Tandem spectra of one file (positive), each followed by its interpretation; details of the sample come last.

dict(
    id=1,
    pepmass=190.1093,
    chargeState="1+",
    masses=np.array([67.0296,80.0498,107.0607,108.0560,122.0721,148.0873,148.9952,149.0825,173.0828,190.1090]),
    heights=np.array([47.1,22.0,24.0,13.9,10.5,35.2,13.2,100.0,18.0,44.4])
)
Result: The ion is C9H12N5+. RT 556 s.
Assigned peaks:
  190.1090: C9H12N5+ (precursor)
  173.0828: C9H9N4+ (loss of NH3)
  149.0825: C7H9N4+ (loss of C2H3N)
  148.0873: C8H10N3+ (loss of CH2N2)
  122.0721: C6H8N3+ (loss of C3H4N2)
  108.0560: C5H6N3+ (loss of C4H6N2)
  107.0607: C6H7N2+ (loss of C3H5N3)
  80.0498: C5H6N+ (loss of C4H6N4)
  67.0296: C3H3N2+ (loss of C6H9N3)

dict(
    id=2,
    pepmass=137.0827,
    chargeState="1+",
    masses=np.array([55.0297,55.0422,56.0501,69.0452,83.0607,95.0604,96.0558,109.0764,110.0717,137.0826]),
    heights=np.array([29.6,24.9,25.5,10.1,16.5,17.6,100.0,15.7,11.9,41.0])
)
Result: The ion is C6H9N4+. RT 557 s.
Assigned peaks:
  137.0826: C6H9N4+ (precursor)
  110.0717: C5H8N3+ (loss of HCN)
  96.0558: C4H6N3+ (loss of C2H3N)
  95.0604: C5H7N2+ (loss of CH2N2)
  83.0607: C4H7N2+ (loss of C2H2N2)
  69.0452: C3H5N2+ (loss of C3H4N2)
  56.0501: C3H6N+ (loss of C3H3N3)
  55.0297: C2H3N2+ (loss of C4H6N2)

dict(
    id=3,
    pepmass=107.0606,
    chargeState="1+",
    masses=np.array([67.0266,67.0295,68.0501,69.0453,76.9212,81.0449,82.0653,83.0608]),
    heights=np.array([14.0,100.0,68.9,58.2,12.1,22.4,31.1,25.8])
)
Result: The ion is C6H7N2+. RT 557 s.
Assigned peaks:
  81.0449: C4H5N2+ (loss of C2H2)
  69.0453: C3H5N2+ (loss of C3H2)
  68.0501: C4H6N+ (loss of C2HN)
  67.0295: C3H3N2+ (loss of C3H4)

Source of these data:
Sample origin: Homo sapiens
Acquired on: Q Exactive
Preparation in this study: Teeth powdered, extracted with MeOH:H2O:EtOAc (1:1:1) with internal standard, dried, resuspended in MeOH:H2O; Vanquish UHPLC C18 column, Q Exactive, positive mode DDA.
Treatment: hydrogen peroxide bleaching
Material: tooth crown (enamel and dentin)
Method: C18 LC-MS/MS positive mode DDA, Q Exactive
Study: phase 3 300 human teeth samples
